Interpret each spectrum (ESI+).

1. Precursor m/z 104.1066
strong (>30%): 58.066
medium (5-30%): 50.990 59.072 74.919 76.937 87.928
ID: Composition C5H14NO+; not identified further. Likely class: Organonitrogen compounds. (p = 1.00). Eluted at 2.5 min.
Peak formulas, by exact mass: 58.066 C3H8N+ loss of C2H6O

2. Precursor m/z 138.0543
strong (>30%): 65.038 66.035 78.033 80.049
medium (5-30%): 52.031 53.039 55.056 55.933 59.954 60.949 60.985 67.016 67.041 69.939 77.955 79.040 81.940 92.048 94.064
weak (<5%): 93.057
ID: Composition C7H8NO2+; not identified further. Likely class: Pyridines and derivatives. (p = 1.00). Eluted at 2.6 min.
Peak formulas, by exact mass: 53.039 C4H5+ loss of C3H3NO2; 55.056 C4H7+ loss of C3HNO2; 65.038 C5H5+ loss of C2H3NO2; 66.035 C4H4N+ loss of C3H4O2; 67.016 C4H3O+ loss of C3H5NO; 78.033 C5H4N+ loss of C2H4O2; 80.049 C5H6N+ loss of C2H2O2; 92.048 C6H6N+ loss of CH2O2; 94.064 C6H8N+ loss of CO2

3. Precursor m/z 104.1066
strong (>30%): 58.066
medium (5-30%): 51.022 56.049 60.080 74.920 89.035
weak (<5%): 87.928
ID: Composition C5H14NO+; not identified further. Likely class: Organonitrogen compounds. (p = 1.00). Eluted at 2.6 min.
Peak formulas, by exact mass: 56.049 C3H6N+ loss of C2H8O; 58.066 C3H8N+ loss of C2H6O; 60.080 C3H10N+ loss of C2H4O

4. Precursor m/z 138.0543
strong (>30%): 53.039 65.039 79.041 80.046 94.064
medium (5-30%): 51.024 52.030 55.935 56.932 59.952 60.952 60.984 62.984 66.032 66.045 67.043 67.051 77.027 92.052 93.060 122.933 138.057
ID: Composition C7H8NO2+; not identified further. Likely class: Pyridines and derivatives. (p = 1.00). Eluted at 2.6 min.
Peak formulas, by exact mass: 51.024 C4H3+ loss of C3H5NO2; 53.039 C4H5+ loss of C3H3NO2; 65.039 C5H5+ loss of C2H3NO2; 66.032 C4H4N+ loss of C3H4O2; 94.064 C6H8N+ loss of CO2

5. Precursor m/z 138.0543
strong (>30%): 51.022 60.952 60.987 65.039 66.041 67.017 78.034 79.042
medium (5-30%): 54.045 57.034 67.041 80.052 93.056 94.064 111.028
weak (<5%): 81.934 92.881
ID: Composition C7H8NO2+; not identified further. (p = 1.00). Eluted at 2.6 min.
Peak formulas, by exact mass: 51.022 C4H3+ loss of C3H5NO2; 57.034 C3H5O+ loss of C4H3NO; 65.039 C5H5+ loss of C2H3NO2; 67.017 C4H3O+ loss of C3H5NO; 78.034 C5H4N+ loss of C2H4O2; 94.064 C6H8N+ loss of CO2

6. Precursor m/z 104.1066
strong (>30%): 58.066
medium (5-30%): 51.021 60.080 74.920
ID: Composition C5H14NO+; not identified further. Likely class: Organonitrogen compounds. (p = 1.00). Eluted at 2.6 min.
Peak formulas, by exact mass: 58.066 C3H8N+ loss of C2H6O; 60.080 C3H10N+ loss of C2H4O

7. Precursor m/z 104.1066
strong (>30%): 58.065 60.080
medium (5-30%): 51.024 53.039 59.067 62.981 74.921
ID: Composition C5H14NO+; not identified further. (p = 1.00). Eluted at 2.7 min.
Peak formulas, by exact mass: 53.039 C4H5+ loss of CH9NO; 58.065 C3H8N+ loss of C2H6O; 60.080 C3H10N+ loss of C2H4O

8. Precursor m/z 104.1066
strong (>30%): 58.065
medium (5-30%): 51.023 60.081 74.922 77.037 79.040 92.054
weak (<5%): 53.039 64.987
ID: Composition C5H14NO+; not identified further. Likely class: Organonitrogen compounds. (p = 1.00). Eluted at 2.7 min.
Peak formulas, by exact mass: 58.065 C3H8N+ loss of C2H6O; 60.081 C3H10N+ loss of C2H4O

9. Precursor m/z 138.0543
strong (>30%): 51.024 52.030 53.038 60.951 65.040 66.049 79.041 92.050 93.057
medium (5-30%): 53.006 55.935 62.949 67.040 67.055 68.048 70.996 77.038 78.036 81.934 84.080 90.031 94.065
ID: Composition C7H8NO2+; not identified further. Likely class: Pyridines and derivatives. (p = 1.00). Eluted at 2.7 min.
Peak formulas, by exact mass: 51.024 C4H3+ loss of C3H5NO2; 53.038 C4H5+ loss of C3H3NO2; 65.040 C5H5+ loss of C2H3NO2; 67.055 C5H7+ loss of C2HNO2; 68.048 C4H6N+ loss of C3H2O2; 77.038 C6H5+ loss of CH3NO2; 92.050 C6H6N+ loss of CH2O2; 94.065 C6H8N+ loss of CO2

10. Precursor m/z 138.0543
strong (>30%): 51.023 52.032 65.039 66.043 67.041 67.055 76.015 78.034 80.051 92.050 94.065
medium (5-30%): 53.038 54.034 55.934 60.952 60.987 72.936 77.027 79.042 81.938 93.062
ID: Composition C7H8NO2+; not identified further. Likely class: Pyridines and derivatives. (p = 1.00). Eluted at 2.7 min.
Peak formulas, by exact mass: 51.023 C4H3+ loss of C3H5NO2; 65.039 C5H5+ loss of C2H3NO2; 67.055 C5H7+ loss of C2HNO2; 78.034 C5H4N+ loss of C2H4O2; 92.050 C6H6N+ loss of CH2O2; 94.065 C6H8N+ loss of CO2

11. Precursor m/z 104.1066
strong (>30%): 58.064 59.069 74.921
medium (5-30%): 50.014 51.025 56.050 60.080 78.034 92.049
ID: Composition C5H14NO+; not identified further. (p = 1.00). Eluted at 2.8 min.
Peak formulas, by exact mass: 56.050 C3H6N+ loss of C2H8O; 58.064 C3H8N+ loss of C2H6O; 60.080 C3H10N+ loss of C2H4O

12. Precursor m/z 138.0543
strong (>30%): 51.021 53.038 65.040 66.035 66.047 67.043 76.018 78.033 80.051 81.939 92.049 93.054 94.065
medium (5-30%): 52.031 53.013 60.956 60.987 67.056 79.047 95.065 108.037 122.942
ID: Composition C7H8NO2+; not identified further. Likely class: Pyridines and derivatives. (p = 1.00). Eluted at 2.8 min.
Peak formulas, by exact mass: 53.038 C4H5+ loss of C3H3NO2; 66.035 C4H4N+ loss of C3H4O2; 67.056 C5H7+ loss of C2HNO2; 78.033 C5H4N+ loss of C2H4O2; 80.051 C5H6N+ loss of C2H2O2; 92.049 C6H6N+ loss of CH2O2; 94.065 C6H8N+ loss of CO2

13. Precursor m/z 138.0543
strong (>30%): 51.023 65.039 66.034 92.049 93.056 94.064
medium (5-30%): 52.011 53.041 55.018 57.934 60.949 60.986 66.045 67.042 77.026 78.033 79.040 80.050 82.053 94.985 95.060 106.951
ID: Composition C7H8NO2+; not identified further. Likely class: Pyridines and derivatives. (p = 1.00). Eluted at 2.8 min.
Peak formulas, by exact mass: 51.023 C4H3+ loss of C3H5NO2; 55.018 C3H3O+ loss of C4H5NO; 65.039 C5H5+ loss of C2H3NO2; 66.034 C4H4N+ loss of C3H4O2; 78.033 C5H4N+ loss of C2H4O2; 80.050 C5H6N+ loss of C2H2O2; 92.049 C6H6N+ loss of CH2O2; 94.064 C6H8N+ loss of CO2

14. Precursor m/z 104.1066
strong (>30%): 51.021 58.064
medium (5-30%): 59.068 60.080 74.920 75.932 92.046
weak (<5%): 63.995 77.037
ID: Composition C5H14NO+; not identified further. Likely class: Organonitrogen compounds. (p = 1.00). Eluted at 2.8 min.
Peak formulas, by exact mass: 58.064 C3H8N+ loss of C2H6O; 60.080 C3H10N+ loss of C2H4O

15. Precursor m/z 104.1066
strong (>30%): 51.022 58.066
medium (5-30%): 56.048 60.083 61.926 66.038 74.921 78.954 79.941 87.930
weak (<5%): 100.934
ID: Composition C5H14NO+; not identified further. Likely class: Organonitrogen compounds. (p = 1.00). Eluted at 2.8 min.
Peak formulas, by exact mass: 56.048 C3H6N+ loss of C2H8O; 58.066 C3H8N+ loss of C2H6O

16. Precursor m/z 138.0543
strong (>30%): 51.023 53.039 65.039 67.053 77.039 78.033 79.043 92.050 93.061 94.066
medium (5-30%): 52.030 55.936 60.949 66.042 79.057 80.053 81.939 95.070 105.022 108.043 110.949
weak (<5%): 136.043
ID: Composition C7H8NO2+; not identified further. Likely class: Pyridines and derivatives. (p = 1.00). Eluted at 2.8 min.
Peak formulas, by exact mass: 51.023 C4H3+ loss of C3H5NO2; 53.039 C4H5+ loss of C3H3NO2; 65.039 C5H5+ loss of C2H3NO2; 67.053 C5H7+ loss of C2HNO2; 77.039 C6H5+ loss of CH3NO2; 78.033 C5H4N+ loss of C2H4O2; 92.050 C6H6N+ loss of CH2O2; 94.066 C6H8N+ loss of CO2; 108.043 C6H6NO+ loss of CH2O

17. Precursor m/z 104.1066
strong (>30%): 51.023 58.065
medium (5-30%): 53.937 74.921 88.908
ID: Composition C5H14NO+; not identified further. Likely class: Organonitrogen compounds. (p = 1.00). Eluted at 2.8 min.
Peak formulas, by exact mass: 58.065 C3H8N+ loss of C2H6O

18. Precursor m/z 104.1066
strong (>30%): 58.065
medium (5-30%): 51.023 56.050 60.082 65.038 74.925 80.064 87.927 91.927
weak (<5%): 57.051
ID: Composition C5H14NO+; not identified further. (p = 1.00). Eluted at 2.8 min.
Peak formulas, by exact mass: 56.050 C3H6N+ loss of C2H8O; 58.065 C3H8N+ loss of C2H6O; 60.082 C3H10N+ loss of C2H4O

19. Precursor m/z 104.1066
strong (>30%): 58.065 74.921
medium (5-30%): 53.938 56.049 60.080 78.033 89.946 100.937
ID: Composition C5H14NO+; not identified further. Likely class: Organonitrogen compounds. (p = 1.00). Eluted at 2.8 min.
Peak formulas, by exact mass: 56.049 C3H6N+ loss of C2H8O; 58.065 C3H8N+ loss of C2H6O; 60.080 C3H10N+ loss of C2H4O

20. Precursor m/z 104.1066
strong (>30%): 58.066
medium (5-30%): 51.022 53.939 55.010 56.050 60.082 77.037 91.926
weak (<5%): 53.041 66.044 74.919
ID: Composition C5H14NO+; not identified further. (p = 1.00). Eluted at 2.9 min.
Peak formulas, by exact mass: 56.050 C3H6N+ loss of C2H8O; 58.066 C3H8N+ loss of C2H6O; 60.082 C3H10N+ loss of C2H4O

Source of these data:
Study design: The study prioritised one sponge extract containing a new alkaloid family.
Run type: standard
Method: UPLC-QTOF MS/MS, Agilent 6545
Title: Marine Specimens Lab
